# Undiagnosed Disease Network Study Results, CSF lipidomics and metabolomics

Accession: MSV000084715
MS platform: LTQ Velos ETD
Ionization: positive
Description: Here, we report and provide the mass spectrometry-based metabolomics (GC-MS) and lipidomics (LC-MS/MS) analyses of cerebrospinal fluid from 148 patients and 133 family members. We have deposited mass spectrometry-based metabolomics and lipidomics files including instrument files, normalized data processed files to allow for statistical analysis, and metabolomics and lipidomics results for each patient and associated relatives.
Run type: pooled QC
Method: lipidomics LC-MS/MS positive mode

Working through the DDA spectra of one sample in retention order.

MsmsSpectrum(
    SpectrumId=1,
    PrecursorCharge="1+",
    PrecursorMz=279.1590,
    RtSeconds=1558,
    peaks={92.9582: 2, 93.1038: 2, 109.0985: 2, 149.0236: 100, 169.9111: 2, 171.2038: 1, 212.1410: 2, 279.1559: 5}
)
Likely formula C16H22O4 ([M+H]+, ion C16H23O4+).
Possible structures for C16H22O4 [M+H]+ (probability): 0.30 Dibutyl phthalate, CCCCOC(=O)c1ccccc1C(=O)OCCCC; 0.08 Diisobutyl phthalate, CC(C)COC(=O)c1ccccc1C(=O)OCC(C)C; 0.06 Octyl hydrogen phthalate, CCCCCCCCOC(=O)c1ccccc1C(=O)O; 0.56 other
Fragment ions: 149.0236 = C8H5O3+ (C8H18O lost)

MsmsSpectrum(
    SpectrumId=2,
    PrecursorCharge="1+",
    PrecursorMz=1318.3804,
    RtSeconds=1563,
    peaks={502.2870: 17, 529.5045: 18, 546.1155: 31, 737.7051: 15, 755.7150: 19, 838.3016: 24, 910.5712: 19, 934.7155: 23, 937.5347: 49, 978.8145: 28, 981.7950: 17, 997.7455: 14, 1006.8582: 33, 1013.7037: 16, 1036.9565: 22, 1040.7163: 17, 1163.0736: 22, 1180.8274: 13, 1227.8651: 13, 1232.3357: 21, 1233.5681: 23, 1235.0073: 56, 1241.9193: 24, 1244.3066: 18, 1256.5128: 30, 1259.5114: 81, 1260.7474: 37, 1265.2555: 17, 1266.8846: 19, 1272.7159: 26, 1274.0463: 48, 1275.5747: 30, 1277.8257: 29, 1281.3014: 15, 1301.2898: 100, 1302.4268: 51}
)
No confident match or formula.

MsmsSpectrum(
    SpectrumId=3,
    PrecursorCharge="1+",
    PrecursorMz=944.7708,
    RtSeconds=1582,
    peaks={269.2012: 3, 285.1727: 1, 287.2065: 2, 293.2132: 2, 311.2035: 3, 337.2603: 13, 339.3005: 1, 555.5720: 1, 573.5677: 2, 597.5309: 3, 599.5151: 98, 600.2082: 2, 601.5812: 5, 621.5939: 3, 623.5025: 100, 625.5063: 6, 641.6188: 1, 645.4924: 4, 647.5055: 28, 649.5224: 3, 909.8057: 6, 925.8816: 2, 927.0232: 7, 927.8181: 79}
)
Composition C61H102NO6+; not identified further. Class: Glycerolipids.
Fragment ions: 647.5055 = C43H67O4+; 623.5025 = C41H67O4+; 337.2603 = C17H37O6+

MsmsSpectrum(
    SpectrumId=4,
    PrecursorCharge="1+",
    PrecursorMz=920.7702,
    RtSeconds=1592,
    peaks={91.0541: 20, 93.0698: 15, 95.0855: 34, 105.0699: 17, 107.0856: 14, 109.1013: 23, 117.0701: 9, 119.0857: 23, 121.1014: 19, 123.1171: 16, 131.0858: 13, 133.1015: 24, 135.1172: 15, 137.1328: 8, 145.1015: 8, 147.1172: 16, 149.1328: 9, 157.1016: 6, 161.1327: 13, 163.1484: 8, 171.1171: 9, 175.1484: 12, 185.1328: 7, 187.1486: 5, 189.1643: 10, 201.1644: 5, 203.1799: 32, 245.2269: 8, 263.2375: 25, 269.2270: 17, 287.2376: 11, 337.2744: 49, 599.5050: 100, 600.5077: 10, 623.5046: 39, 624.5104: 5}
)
[M+NH4]+ of TG 56:8, C59H98O6 (rule-based lipid annotation). Only the total of carbons and double bonds is known.
Fragment ions: 623.5046 = C41H67O4+; 599.5050 = C39H67O4+; 337.2744 = C21H37O3+; 287.2376 = C20H31O+; 269.2270 = C20H29+; 263.2375 = C18H31O+; 245.2269 = C18H29+; 203.1799 = C15H23+; 201.1644 = C15H21+; 189.1643 = C14H21+; 187.1486 = C14H19+; 185.1328 = C14H17+; 175.1484 = C13H19+; 171.1171 = C13H15+; 163.1484 = C12H19+; 161.1327 = C12H17+; 157.1016 = C12H13+; 149.1328 = C11H17+; 147.1172 = C11H15+; 145.1015 = C11H13+; 137.1328 = C10H17+; 135.1172 = C10H15+; 133.1015 = C10H13+; 131.0858 = C10H11+; 123.1171 = C9H15+; 121.1014 = C9H13+; 119.0857 = C9H11+; 117.0701 = C9H9+; 109.1013 = C8H13+; 107.0856 = C8H11+; 105.0699 = C8H9+; 95.0855 = C7H11+; 93.0698 = C7H9+; 91.0541 = C7H7+

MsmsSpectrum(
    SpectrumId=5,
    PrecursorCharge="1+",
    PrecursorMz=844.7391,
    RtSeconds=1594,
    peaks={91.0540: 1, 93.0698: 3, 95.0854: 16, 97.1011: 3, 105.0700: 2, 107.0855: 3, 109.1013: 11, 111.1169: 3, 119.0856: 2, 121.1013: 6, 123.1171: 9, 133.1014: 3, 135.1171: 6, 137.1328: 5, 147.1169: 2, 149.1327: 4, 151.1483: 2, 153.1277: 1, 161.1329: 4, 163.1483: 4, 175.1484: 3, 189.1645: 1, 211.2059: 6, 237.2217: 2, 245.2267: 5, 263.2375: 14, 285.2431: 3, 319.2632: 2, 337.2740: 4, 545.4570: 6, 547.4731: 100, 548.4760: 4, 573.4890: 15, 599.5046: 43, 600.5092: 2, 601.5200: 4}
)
triacylglycerol; TG 50:4; C53H94O6; [M+NH4]+. Sum composition; the individual chains are not resolved.
Fragment ions: 601.5200 = C39H69O4+; 599.5046 = C39H67O4+; 573.4890 = C37H65O4+; 547.4731 = C35H63O4+; 545.4570 = C35H61O4+; 263.2375 = C18H31O+; 245.2267 = C18H29+; 211.2059 = C14H27O+; 149.1327 = C11H17+; 137.1328 = C10H17+; 135.1171 = C10H15+; 123.1171 = C9H15+; 121.1013 = C9H13+; 109.1013 = C8H13+; 95.0854 = C7H11+

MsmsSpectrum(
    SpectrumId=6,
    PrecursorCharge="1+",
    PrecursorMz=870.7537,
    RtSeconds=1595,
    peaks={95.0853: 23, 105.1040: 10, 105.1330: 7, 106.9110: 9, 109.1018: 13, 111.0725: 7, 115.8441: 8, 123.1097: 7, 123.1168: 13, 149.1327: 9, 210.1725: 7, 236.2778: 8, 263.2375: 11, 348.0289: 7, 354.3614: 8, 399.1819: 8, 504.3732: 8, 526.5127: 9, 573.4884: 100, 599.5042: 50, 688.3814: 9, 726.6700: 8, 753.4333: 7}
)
Level 3: TG 52:5 | C55H96O6 | [M+NH4]+. Only the total of carbons and double bonds is known.
Fragment ions: 599.5042 = C39H67O4+; 573.4884 = C37H65O4+; 263.2375 = C18H31O+; 149.1327 = C11H17+; 123.1168 = C9H15+; 109.1018 = C8H13+; 95.0853 = C7H11+

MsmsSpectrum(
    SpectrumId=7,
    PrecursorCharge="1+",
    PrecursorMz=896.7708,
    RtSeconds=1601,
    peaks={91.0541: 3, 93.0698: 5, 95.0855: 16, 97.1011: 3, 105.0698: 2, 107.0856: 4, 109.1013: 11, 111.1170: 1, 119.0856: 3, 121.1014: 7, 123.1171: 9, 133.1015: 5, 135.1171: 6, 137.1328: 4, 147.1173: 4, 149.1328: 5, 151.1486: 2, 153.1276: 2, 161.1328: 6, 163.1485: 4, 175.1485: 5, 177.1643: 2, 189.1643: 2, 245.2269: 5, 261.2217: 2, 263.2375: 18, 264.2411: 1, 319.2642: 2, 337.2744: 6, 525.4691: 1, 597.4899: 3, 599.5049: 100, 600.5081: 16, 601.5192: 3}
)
Level 3: TG 54:6 | C57H98O6 | [M+NH4]+.
Fragment ions: 599.5049 = C39H67O4+; 337.2744 = C21H37O3+; 263.2375 = C18H31O+; 245.2269 = C18H29+; 175.1485 = C13H19+; 163.1485 = C12H19+; 161.1328 = C12H17+; 149.1328 = C11H17+; 137.1328 = C10H17+; 135.1171 = C10H15+; 133.1015 = C10H13+; 123.1171 = C9H15+; 121.1014 = C9H13+; 109.1013 = C8H13+; 107.0856 = C8H11+; 95.0855 = C7H11+; 93.0698 = C7H9+

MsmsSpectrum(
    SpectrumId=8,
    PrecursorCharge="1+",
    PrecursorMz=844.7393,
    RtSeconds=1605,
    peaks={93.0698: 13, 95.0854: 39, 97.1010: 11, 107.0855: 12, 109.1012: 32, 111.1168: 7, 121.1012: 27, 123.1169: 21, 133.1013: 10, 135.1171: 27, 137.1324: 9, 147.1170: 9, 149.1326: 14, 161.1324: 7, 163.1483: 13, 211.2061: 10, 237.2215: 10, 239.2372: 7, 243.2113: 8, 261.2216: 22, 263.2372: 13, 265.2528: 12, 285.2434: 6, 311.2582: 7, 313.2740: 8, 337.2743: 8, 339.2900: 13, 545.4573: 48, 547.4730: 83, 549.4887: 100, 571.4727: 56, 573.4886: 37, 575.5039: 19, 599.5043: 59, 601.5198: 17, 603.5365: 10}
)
triacylglycerol; TG 50:4; C53H94O6; [M+NH4]+. Sum composition; the individual chains are not resolved.
Fragment ions: 603.5365 = C39H71O4+; 601.5198 = C39H69O4+; 599.5043 = C39H67O4+; 575.5039 = C37H67O4+; 573.4886 = C37H65O4+; 571.4727 = C37H63O4+; 549.4887 = C35H65O4+; 547.4730 = C35H63O4+; 545.4573 = C35H61O4+; 339.2900 = C21H39O3+; 337.2743 = C21H37O3+; 313.2740 = C19H37O3+; 311.2582 = C19H35O3+; 285.2434 = C17H33O3+; 265.2528 = C18H33O+; 263.2372 = C18H31O+; 261.2216 = C18H29O+; 243.2113 = C18H27+; 239.2372 = C16H31O+; 237.2215 = C16H29O+; 211.2061 = C14H27O+; 163.1483 = C12H19+; 161.1324 = C12H17+; 149.1326 = C11H17+; 147.1170 = C11H15+; 137.1324 = C10H17+; 135.1171 = C10H15+; 133.1013 = C10H13+; 123.1169 = C9H15+; 121.1012 = C9H13+; 111.1168 = C8H15+; 109.1012 = C8H13+; 107.0855 = C8H11+; 97.1010 = C7H13+; 95.0854 = C7H11+; 93.0698 = C7H9+
